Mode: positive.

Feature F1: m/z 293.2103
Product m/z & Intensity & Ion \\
67.054 & 19 & C5H7+ \\
69.070 & 17 & C5H9+ \\
71.086 & 23 & C5H11+ \\
81.070 & 29 & C6H9+ \\
83.086 & 14 & C6H11+ \\
93.070 & 28 & C7H9+ \\
95.049 & 42 & C6H7O+ loss of C12H22O2 \\
95.085 & 34 & C7H11+ loss of C11H18O3 \\
97.065 & 14 & C6H9O+ loss of C12H20O2 \\
97.101 & 15 & C7H13+ loss of C11H16O3 \\
99.080 & 24 & C6H11O+ loss of C12H18O2 \\
105.070 & 15 & C8H9+ loss of C10H20O3 \\
107.085 & 24 & C8H11+ loss of C10H18O3 \\
109.101 & 21 & C8H13+ loss of C10H16O3 \\
119.085 & 17 & C9H11+ loss of C9H18O3 \\
121.101 & 16 &  \\
125.096 & 23 &  \\
133.101 & 16 & C10H13+ loss of C8H16O3 \\
135.117 & 14 & C10H15+ loss of C8H14O3 \\
149.096 & 16 & C10H13O+ loss of C8H16O2 \\
151.112 & 71 & C10H15O+ loss of C8H14O2 \\
163.112 & 20 & C11H15O+ loss of C7H14O2 \\
165.127 & 17 & C11H17O+ loss of C7H12O2 \\
177.127 & 14 & C12H17O+ loss of C6H12O2 \\
275.199 & 24 & C18H27O2+ loss of H2O \\
277.184 & 15 &  \\
277.220 & 31 &  \\
293.210 & 100 & C18H29O3+ (precursor) \\
Identity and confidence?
Ion formula C18H29O3+; adduct and structure open. Estimated probability 1.00. RT = 299 s

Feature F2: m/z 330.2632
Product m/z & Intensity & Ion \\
55.055 & 5 & C4H7+ \\
67.054 & 21 & C5H7+ \\
69.070 & 7 & C5H9+ \\
79.054 & 5 & C6H7+ \\
81.070 & 22 & C6H9+ \\
83.086 & 8 & C6H11+ \\
93.070 & 13 & C7H9+ \\
95.085 & 13 & C7H11+ \\
97.101 & 5 & C7H13+ \\
105.033 & 10 & C7H5O+ \\
105.070 & 4 & C8H9+ \\
107.085 & 8 & C8H11+ \\
109.101 & 30 & C8H13+ \\
119.086 & 6 & C9H11+ \\
121.101 & 8 &  \\
123.117 & 7 & C9H15+ \\
125.096 & 4 &  \\
133.101 & 5 & C10H13+ loss of C8H23NO4 \\
135.117 & 4 & C10H15+ loss of C8H21NO4 \\
137.096 & 5 & C9H13O+ loss of C9H23NO3 \\
139.112 & 7 & C9H15O+ loss of C9H21NO3 \\
149.060 & 100 & C9H9O2+ loss of C9H27NO2 \\
149.133 & 5 & C11H17+ loss of C7H19NO4 \\
155.106 & 16 & C9H15O2+ loss of C9H21NO2 \\
173.117 & 40 & C9H17O3+ loss of C9H19NO \\
174.121 & 5 &  \\
277.215 & 11 & C18H29O2+ loss of 2 H2O + NH3 \\
295.225 & 6 & C18H31O3+ loss of H2O + NH3 \\
Identity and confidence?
Likely formula C18H32O4 ([M+NH4]+, ion C18H36NO4+). Estimated probability 0.91. RT = 293 s

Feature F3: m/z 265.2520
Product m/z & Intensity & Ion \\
55.055 & 15 & C4H7+ \\
57.070 & 25 & C4H9+ \\
67.054 & 27 & C5H7+ loss of C13H26O \\
69.070 & 56 & C5H9+ loss of C13H24O \\
71.086 & 18 & C5H11+ loss of C13H22O \\
81.070 & 55 & C6H9+ loss of C12H24O \\
83.086 & 53 & C6H11+ loss of C12H22O \\
93.070 & 19 & C7H9+ loss of C11H24O \\
95.085 & 64 & C7H11+ loss of C11H22O \\
97.065 & 9 & C6H9O+ loss of C12H24 \\
97.101 & 45 & C7H13+ loss of C11H20O \\
98.984 & 22 &  \\
107.086 & 18 & C8H11+ loss of C10H22O \\
109.101 & 36 & C8H13+ loss of C10H20O \\
111.081 & 11 & C7H11O+ loss of C11H22 \\
111.117 & 19 & C8H15+ loss of C10H18O \\
121.101 & 41 &  \\
123.117 & 20 & C9H15+ loss of C9H18O \\
135.117 & 43 & C10H15+ loss of C8H18O \\
137.133 & 8 & C10H17+ loss of C8H16O \\
149.134 & 24 &  \\
151.148 & 10 & C11H19+ loss of C7H14O \\
163.148 & 16 & C12H19+ loss of C6H14O \\
165.164 & 8 & C12H21+ loss of C6H12O \\
177.164 & 11 & C13H21+ loss of C5H12O \\
247.242 & 51 & C18H31+ loss of H2O \\
248.245 & 14 &  \\
265.252 & 100 & C18H33O+ (precursor) \\
What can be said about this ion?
Ion formula C18H33O+; adduct and structure open. Estimated probability 1.00. RT = 332 s

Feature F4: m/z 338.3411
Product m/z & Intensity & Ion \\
55.055 & 29 & C4H7+ \\
57.070 & 54 & C4H9+ \\
67.055 & 10 & C5H7+ \\
69.070 & 67 & C5H9+ \\
71.086 & 52 & C5H11+ \\
81.070 & 39 & C6H9+ \\
83.086 & 76 & C6H11+ \\
85.101 & 36 & C6H13+ \\
93.070 & 17 & C7H9+ \\
95.085 & 48 & C7H11+ \\
97.066 & 25 & C6H9O+ \\
97.101 & 63 & C7H13+ \\
100.076 & 20 & C5H10NO+ \\
107.086 & 27 & C8H11+ \\
109.101 & 33 & C8H13+ \\
111.081 & 19 & C7H11O+ \\
111.117 & 38 & C8H15+ \\
114.092 & 20 & C6H12NO+ \\
121.103 & 27 &  \\
123.118 & 29 & C9H15+ \\
125.133 & 10 & C9H17+ \\
135.118 & 28 &  \\
149.134 & 20 &  \\
177.166 & 10 &  \\
298.310 & 74 &  \\
303.307 & 11 & C22H39+ loss of H2O + NH3 \\
321.314 & 34 & C22H41O+ loss of NH3 \\
338.341 & 100 & C22H44NO+ (precursor) \\
Identity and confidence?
Lipid FA 22:1 amide (C22H43NO, [M+H]+), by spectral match. Double-bond position and branching are not determined. Belongs to fatty acid amide. RT = 344 s

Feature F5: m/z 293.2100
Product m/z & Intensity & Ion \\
55.055 & 26 & C4H7+ \\
67.054 & 48 & C5H7+ \\
69.070 & 32 & C5H9+ \\
71.086 & 41 & C5H11+ \\
79.054 & 28 & C6H7+ \\
81.070 & 54 & C6H9+ \\
83.086 & 29 & C6H11+ \\
93.070 & 43 & C7H9+ \\
95.049 & 58 & C6H7O+ loss of C12H22O2 \\
95.085 & 58 & C7H11+ loss of C11H18O3 \\
97.065 & 26 & C6H9O+ loss of C12H20O2 \\
97.101 & 29 & C7H13+ loss of C11H16O3 \\
99.080 & 38 & C6H11O+ loss of C12H18O2 \\
105.070 & 27 & C8H9+ loss of C10H20O3 \\
107.085 & 45 & C8H11+ loss of C10H18O3 \\
109.101 & 36 & C8H13+ loss of C10H16O3 \\
119.085 & 34 & C9H11+ loss of C9H18O3 \\
121.101 & 31 &  \\
123.080 & 29 &  \\
125.096 & 40 &  \\
133.101 & 36 & C10H13+ loss of C8H16O3 \\
147.117 & 27 & C11H15+ loss of C7H14O3 \\
149.096 & 36 & C10H13O+ loss of C8H16O2 \\
151.112 & 100 & C10H15O+ loss of C8H14O2 \\
163.112 & 30 & C11H15O+ loss of C7H14O2 \\
275.199 & 56 & C18H27O2+ loss of H2O \\
277.215 & 53 &  \\
293.210 & 97 & C18H29O3+ (precursor) \\
What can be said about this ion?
Ion formula C18H29O3+; adduct and structure open. Estimated probability 1.00. RT = 309 s

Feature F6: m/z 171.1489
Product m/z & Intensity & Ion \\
55.055 & 4 & C4H7+ loss of C5H12N2O \\
72.045 & 46 & C3H6NO+ loss of C6H13N \\
83.085 & 12 & C6H11+ loss of C3H8N2O \\
89.071 & 80 & C3H9N2O+ loss of C6H10 \\
90.075 & 4 &  \\
171.149 & 100 & C9H19N2O+ (precursor) \\
Annotation?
Likely formula C9H18N2O ([M+H]+, ion C9H19N2O+). Estimated probability 0.90. RT = 356 s.
Candidates for C9H18N2O [M+H]+, with the chance of each: 28% 3-Cyclohexyl-1,1-dimethylurea, CN(C)C(=O)NC1CCCCC1; 72% not listed

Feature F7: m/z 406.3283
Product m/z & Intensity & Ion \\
64.004 & 4 &  \\
184.891 & 7 &  \\
229.900 & 5 &  \\
360.324 & 75 & C22H43NNaO+ loss of CH2O2 \\
361.333 & 31 &  \\
406.330 & 100 & C23H45NNaO3+ (precursor) \\
Which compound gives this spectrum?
Ion formula C23H45NNaO3+; adduct and structure open. Another ion of the same compound would help confirm this. Estimated probability 0.91. RT = 360 s

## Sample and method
Organism: Homo sapiens
Mass spectrometer: Q Exactive
Preparation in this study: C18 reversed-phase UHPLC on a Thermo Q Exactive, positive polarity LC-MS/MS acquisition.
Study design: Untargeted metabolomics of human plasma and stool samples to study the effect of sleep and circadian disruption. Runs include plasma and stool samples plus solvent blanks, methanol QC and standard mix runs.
Material: feces
Method: C18 RP-UHPLC, positive mode, Q Exactive
Project: ONR HumanStudy
Keywords: Sleep
